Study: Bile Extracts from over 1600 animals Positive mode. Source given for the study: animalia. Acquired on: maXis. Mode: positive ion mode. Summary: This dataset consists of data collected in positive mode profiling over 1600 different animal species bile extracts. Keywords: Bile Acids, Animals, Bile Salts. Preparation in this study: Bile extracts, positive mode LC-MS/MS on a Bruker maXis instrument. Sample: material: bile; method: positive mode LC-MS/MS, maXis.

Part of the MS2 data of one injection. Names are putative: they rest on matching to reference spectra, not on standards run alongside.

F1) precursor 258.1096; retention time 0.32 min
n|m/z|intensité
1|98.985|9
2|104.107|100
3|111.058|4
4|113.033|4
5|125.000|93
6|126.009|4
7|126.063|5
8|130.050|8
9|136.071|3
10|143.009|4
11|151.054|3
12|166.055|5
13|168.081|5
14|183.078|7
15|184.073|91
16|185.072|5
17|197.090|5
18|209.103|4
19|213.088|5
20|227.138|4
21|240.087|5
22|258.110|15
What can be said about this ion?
Formula C8H20NO6P, ion [M+H]+. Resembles Glycero-3-phosphocholine (C[N+](C)(C)CCOP(=O)([O-])OCC(O)CO) but not peak for peak; possibly an isomer.
Fragment ions: 98.985 H4O4P+ | 104.107 C5H14NO+ | 125.000 C2H6O4P+ | 184.073 C5H15NO4P+ | 258.110 C8H21NO6P+ precursor

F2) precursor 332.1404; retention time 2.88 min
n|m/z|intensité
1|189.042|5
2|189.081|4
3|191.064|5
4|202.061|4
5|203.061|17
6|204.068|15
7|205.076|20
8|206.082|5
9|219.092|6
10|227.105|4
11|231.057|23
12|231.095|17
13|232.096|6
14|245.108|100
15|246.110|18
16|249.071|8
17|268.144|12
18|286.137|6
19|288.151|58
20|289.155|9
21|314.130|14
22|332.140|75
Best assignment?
Ion C17H19FN3O3+, likely [M+H]+ of C17H18FN3O3; structure open. Class: Quinolines and derivatives.
Fragment ions: 231.057 C12H8FN2O2+ | 288.151 C16H19FN3O+ | 314.130 C17H17FN3O2+ | 332.140 C17H19FN3O3+ precursor

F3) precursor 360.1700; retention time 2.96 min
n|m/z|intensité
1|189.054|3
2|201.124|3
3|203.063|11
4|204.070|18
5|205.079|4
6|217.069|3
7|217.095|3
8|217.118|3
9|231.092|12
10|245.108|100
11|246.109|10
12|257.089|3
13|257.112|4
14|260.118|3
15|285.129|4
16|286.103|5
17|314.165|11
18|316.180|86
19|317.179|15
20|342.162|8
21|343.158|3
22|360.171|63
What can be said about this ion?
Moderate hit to Enrofloxacin, c1c(N2CCN(CC)CC2)c(F)cc2c(=O)c(C(=O)O)cn(C3CC3)c12; C19H22FN3O3 as [M+H]+. The formula is firmer than the structure. Alternative with the same formula: Grepafloxacin (Cc1c(F)c(N2CCNC(C)C2)cc2c1c(=O)c(C(=O)O)cn2C1CC1).
Fragment ions: 285.129 C18H18FO2+ | 314.165 C18H21FN3O+ | 316.180 C18H23FN3O+ | 342.162 C19H21FN3O2+ | 360.171 C19H23FN3O3+ precursor

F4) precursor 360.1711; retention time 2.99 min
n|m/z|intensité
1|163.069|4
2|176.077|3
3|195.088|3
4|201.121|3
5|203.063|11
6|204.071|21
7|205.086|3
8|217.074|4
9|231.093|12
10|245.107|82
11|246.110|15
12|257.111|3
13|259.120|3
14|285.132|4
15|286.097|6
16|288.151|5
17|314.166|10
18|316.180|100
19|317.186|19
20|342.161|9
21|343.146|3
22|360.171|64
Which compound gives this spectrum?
[M+H]+ of C19H22FN3O3. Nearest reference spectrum Enrofloxacin, CCN1CCN(c2cc3c(cc2F)c(=O)c(C(=O)O)cn3C2CC2)CC1; the fit is partial, so an isomer is as likely.
Fragment ions: 286.097 C15H13FN3O2+ | 314.166 C18H21FN3O+ | 316.180 C18H23FN3O+ | 342.161 C19H21FN3O2+ | 360.171 C19H23FN3O3+ precursor

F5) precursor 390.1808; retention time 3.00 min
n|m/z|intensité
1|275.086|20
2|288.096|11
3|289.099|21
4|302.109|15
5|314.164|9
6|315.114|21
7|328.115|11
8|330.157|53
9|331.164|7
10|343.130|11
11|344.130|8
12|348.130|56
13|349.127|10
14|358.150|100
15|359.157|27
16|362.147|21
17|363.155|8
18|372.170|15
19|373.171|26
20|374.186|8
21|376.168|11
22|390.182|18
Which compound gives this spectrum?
Formula only (level 4): C21H22F3N3O, [M+H]+.
Fragment ions: 288.096 C15H12F2N3O+ | 302.109 C16H14F2N3O+ | 314.164 C18H21FN3O+ | 348.130 C18H17F3N3O+ | 358.150 C20H19F3N3+ | 362.147 C19H19F3N3O+ | 372.170 C21H21F3N3+ | 390.182 C21H23F3N3O+ precursor

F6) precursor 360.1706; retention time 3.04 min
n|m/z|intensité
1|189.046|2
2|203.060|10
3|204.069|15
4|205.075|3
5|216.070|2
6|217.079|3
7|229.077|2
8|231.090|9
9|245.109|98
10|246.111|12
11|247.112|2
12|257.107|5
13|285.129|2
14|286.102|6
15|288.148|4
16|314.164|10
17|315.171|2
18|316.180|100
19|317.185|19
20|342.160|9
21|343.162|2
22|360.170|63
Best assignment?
C19H22FN3O3, seen as [M+H]+. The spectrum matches Enrofloxacin, CCN1CCN(c2cc3c(cc2F)c(=O)c(C(=O)O)cn3C2CC2)CC1 (MSI level 2).
Fragment ions: 189.046 C10H6FN2O+ | 203.060 C11H8FN2O+ | 205.075 C11H10FN2O+ | 231.090 C16H11N2+ | 285.129 C18H18FO2+ | 314.164 C18H21FN3O+ | 316.180 C18H23FN3O+ | 342.160 C19H21FN3O2+ | 360.170 C19H23FN3O3+ precursor

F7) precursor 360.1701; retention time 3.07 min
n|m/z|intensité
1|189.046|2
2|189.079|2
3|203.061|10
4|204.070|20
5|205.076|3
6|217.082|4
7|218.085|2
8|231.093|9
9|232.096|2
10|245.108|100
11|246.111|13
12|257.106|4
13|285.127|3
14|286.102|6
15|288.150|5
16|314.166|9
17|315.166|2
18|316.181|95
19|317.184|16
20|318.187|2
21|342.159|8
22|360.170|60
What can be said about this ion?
C19H22FN3O3, [M+H]+: Enrofloxacin or an isomer (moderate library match). CCN1CCN(c2cc3c(cc2F)c(=O)c(C(=O)O)cn3C2CC2)CC1.
Fragment ions: 189.046 C10H6FN2O+ | 203.061 C11H8FN2O+ | 285.127 C18H18FO2+ | 314.166 C18H21FN3O+ | 316.181 C18H23FN3O+ | 342.159 C19H21FN3O2+ | 360.170 C19H23FN3O3+ precursor

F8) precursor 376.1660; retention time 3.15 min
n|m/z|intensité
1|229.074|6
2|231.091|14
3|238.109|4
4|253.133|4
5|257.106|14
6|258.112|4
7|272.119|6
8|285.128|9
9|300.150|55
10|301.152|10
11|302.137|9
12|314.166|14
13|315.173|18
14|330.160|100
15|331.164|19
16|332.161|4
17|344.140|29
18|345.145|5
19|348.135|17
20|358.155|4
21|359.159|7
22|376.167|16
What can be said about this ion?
Ion C19H23FN3O4+, likely [M+H]+ of C19H22FN3O4; structure open. Class: Quinolines and derivatives.
Fragment ions: 285.128 C18H18FO2+ | 300.150 C17H19FN3O+ | 302.137 C17H20NO4+ | 314.166 C18H21FN3O+ | 330.160 C18H21FN3O2+ | 332.161 C17H22N3O4+ | 344.140 C18H19FN3O3+ | 348.135 C17H19FN3O4+ | 358.155 C19H21FN3O3+ | 376.167 C19H23FN3O4+ precursor
Structure candidates for C19H22FN3O4 [M+H]+, most likely first: CC[N+]1([O-])CCN(c2cc3c(cc2F)c(=O)c(C(=O)O)cn3C2CC2)CC1: 0.38 | CC1CCc2c(N3CC[N+](C)([O-])CC3)c(F)cc3c(=O)c(C(=O)O)cn1c23 (in silico): 0.04 | not listed: 0.58

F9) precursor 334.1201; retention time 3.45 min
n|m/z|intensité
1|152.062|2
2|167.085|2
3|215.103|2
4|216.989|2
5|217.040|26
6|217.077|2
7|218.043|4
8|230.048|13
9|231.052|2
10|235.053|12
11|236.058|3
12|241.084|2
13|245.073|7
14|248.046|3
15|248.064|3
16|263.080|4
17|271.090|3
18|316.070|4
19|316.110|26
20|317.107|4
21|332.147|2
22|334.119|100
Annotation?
Ion C16H17FN3O4+, likely [M+H]+ of C16H16FN3O4; structure open. Class: Quinolines and derivatives.
Fragment ions: 152.062 C7H7FN3+ | 167.085 C13H11+ | 217.077 C12H10FN2O+ | 245.073 C13H10FN2O2+ | 248.046 C11H7FN3O3+ | 248.064 C11H10N3O4+ | 316.110 C16H15FN3O3+ | 334.119 C16H17FN3O4+ precursor
Structure candidates for C16H16FN3O4 [M+H]+, most likely first: O=CNCCNc1cc2c(cc1F)c(=O)c(C(=O)O)cn2C1CC1 (in silico): 0.11 | CCn1cc(C(=O)O)c(=O)c2cc(F)c(N3CCNC(=O)C3)cc21: 0.04 | not listed: 0.85

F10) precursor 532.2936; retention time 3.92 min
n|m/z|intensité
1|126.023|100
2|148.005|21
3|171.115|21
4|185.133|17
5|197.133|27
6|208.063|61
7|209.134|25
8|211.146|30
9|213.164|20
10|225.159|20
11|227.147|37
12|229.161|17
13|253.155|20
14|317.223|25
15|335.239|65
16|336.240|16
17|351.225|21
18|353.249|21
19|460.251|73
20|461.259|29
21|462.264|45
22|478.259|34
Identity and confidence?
Ion C26H46NO8S+, likely [M+H]+ of C26H45NO8S; structure open. Class: Steroids and steroid derivatives.
Fragment ions: 126.023 C2H8NO3S+ | 148.005 C4H6NO3S+ | 185.133 C14H17+ | 197.133 C15H17+ | 208.063 C7H14NO4S+ | 209.134 C13H21S+ | 211.146 C16H19+ | 213.164 C16H21+ | 227.147 C13H23OS+ | 229.161 C13H25OS+ | 317.223 C24H29+ | 336.240 C16H34NO6+ | 460.251 C26H38NO4S+ | 478.259 C26H40NO5S+
Structure candidates for C26H45NO8S [M+H]+, most likely first: CC(CCC(=O)NCCS(=O)(=O)O)C1CCC2C3C(O)CC4C(O)C(O)CCC4(C)C3CC(O)C12C: 0.05 | CC(CCC(=O)NCCS(=O)(=O)O)C1CCC2C3C(O)C(O)C4CC(O)CCC4(C)C3CC(O)C12C (in silico): 0.04 | CC(CCC(=O)NCCS(=O)(=O)O)C1CCC2(O)C3C(O)CC4CC(O)CC(O)C4(C)C3CCC12C: 0.04 | not listed: 0.87

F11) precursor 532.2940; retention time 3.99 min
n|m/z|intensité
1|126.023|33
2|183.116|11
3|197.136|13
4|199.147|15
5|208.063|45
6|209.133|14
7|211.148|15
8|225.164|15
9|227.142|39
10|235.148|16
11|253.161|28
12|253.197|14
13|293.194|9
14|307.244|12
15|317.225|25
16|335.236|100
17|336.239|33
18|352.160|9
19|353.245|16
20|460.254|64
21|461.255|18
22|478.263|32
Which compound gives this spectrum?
Ion C26H46NO8S+, likely [M+H]+ of C26H45NO8S; structure open. Class: Steroids and steroid derivatives.
Fragment ions: 183.116 C14H15+ | 197.136 C12H21S+ | 199.147 C15H19+ | 208.063 C7H14NO4S+ | 209.133 C16H17+ | 211.148 C16H19+ | 225.164 C17H21+ | 227.142 C16H19O+ | 235.148 C18H19+ | 253.161 C15H25OS+ | 253.197 C16H29S+ | 317.225 C24H29+ | 335.236 C24H31O+ | 353.245 C24H33O2+ | 460.254 C26H38NO4S+ | 478.263 C26H40NO5S+
Structure candidates for C26H45NO8S [M+H]+, most likely first: CC(CCC(=O)NCCS(=O)(=O)O)C1CCC2(O)C3C(O)CC4CC(O)CC(O)C4(C)C3CCC12C: 0.04 | CC(CCC(=O)NCCS(=O)(=O)O)C1CCC2C3C(O)C(O)C4CC(O)CCC4(C)C3CC(O)C12C (in silico): 0.03 | CC(CCC(=O)NCCS(=O)(=O)O)C1CCC2C3C(O)CC4CC(O)CC(O)C4(C)C3CC(O)C12C (in silico): 0.03 | not listed: 0.90

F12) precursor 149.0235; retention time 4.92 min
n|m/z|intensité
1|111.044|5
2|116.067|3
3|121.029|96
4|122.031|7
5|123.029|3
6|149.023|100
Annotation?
Composition C8H5O3+; not identified further.
Fragment ions: 121.029 C7H5O2+ | 149.023 C8H5O3+ precursor

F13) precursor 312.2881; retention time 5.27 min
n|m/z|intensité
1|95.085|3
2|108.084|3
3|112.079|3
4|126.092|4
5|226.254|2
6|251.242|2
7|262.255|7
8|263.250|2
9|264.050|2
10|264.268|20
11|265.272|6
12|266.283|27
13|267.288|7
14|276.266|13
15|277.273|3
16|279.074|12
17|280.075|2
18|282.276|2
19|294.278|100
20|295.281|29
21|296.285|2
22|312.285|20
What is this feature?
Composition C19H38NO2+; not identified further.
Fragment ions: 264.268 C18H34N+ | 266.283 C18H36N+ | 276.266 C19H34N+ | 294.278 C19H36NO+ | 312.285 C19H38NO2+ precursor

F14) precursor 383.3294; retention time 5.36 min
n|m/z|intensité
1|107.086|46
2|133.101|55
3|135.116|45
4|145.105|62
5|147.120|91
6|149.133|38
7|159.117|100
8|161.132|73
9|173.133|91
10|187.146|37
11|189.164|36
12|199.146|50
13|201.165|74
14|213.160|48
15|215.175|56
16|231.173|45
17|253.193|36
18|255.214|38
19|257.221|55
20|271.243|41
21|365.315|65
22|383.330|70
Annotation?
Composition C27H43O+; not identified further. Class: Steroids and steroid derivatives.
Fragment ions: 107.086 C8H11+ | 133.101 C10H13+ | 135.116 C10H15+ | 149.133 C11H17+ | 159.117 C12H15+ | 161.132 C12H17+ | 173.133 C13H17+ | 187.146 C14H19+ | 189.164 C14H21+ | 199.146 C15H19+ | 201.165 C15H21+ | 231.173 C16H23O+ | 253.193 C19H25+ | 271.243 C20H31+ | 383.330 C27H43O+ precursor

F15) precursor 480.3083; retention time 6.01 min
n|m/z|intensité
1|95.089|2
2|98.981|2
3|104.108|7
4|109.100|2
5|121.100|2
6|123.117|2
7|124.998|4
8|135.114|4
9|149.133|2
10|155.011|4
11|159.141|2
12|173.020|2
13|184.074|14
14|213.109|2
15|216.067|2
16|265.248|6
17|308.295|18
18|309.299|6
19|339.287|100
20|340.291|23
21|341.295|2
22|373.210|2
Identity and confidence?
Composition C23H47NO7P+; not identified further. Class: Glycerophospholipids.
Fragment ions: 104.108 C5H14NO+ | 308.295 C20H38NO+ | 339.287 C21H39O3+

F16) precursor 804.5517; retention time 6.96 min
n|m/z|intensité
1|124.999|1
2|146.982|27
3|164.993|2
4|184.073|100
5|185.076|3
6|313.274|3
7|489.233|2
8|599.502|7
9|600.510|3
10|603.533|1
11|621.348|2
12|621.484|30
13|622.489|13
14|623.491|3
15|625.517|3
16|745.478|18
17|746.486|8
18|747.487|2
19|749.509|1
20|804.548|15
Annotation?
Lipid PC 38:7 (C46H78NO8P, [M+H]+); chains and positions are not fixed.
Fragment ions: 184.073 C5H15NO4P+ | 599.502 C39H67O4+ | 745.478 C43H70O8P+ | 804.548 C46H79NO8P+ precursor

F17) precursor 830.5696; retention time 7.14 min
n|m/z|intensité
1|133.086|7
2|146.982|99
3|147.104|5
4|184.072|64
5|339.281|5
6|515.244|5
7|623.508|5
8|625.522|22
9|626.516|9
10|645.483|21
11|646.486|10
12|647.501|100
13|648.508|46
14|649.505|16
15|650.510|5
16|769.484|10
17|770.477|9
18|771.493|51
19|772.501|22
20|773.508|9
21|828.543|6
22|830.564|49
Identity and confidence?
Lipid PC 38:5 (C46H82NO8P, [M+Na]+); chains and positions are not fixed.
Fragment ions: 146.982 C2H5NaO4P+ | 625.522 C41H69O4+ | 771.493 C43H73NaO8P+ | 830.564 C46H82NNaO8P+ precursor

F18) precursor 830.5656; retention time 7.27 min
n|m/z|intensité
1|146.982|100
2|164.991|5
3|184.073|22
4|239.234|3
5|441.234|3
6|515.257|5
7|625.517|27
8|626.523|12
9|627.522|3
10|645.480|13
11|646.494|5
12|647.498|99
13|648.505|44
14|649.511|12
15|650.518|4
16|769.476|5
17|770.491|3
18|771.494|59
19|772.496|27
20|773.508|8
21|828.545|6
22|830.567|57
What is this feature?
Lipid PC 38:5 (C46H82NO8P, [M+Na]+); chains and positions are not fixed.
Fragment ions: 146.982 C2H5NaO4P+ | 164.991 C2H7NaO5P+ | 771.494 C43H73NaO8P+ | 773.508 C43H75NaO8P+ | 830.567 C46H82NNaO8P+ precursor

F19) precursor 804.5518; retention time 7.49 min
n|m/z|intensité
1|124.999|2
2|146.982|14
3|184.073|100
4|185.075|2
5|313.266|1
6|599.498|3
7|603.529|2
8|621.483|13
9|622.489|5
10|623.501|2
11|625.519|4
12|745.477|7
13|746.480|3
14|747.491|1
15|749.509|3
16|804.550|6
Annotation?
Lipid PC 38:7 (C46H78NO8P, [M+H]+); chains and positions are not fixed.
Fragment ions: 184.073 C5H15NO4P+ | 622.489 C37H69NO4P+ | 745.477 C43H70O8P+ | 804.550 C46H79NO8P+ precursor

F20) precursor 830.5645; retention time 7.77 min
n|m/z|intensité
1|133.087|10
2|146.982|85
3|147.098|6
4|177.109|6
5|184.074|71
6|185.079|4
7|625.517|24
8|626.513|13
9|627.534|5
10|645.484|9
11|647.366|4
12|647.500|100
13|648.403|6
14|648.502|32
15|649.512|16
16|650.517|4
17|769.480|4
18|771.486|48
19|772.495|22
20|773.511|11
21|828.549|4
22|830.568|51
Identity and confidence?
Lipid PC 38:5 (C46H82NO8P, [M+Na]+); chains and positions are not fixed.
Fragment ions: 647.366 C34H57NaO8P+ | 771.486 C43H73NaO8P+ | 773.511 C43H75NaO8P+ | 830.568 C46H82NNaO8P+ precursor
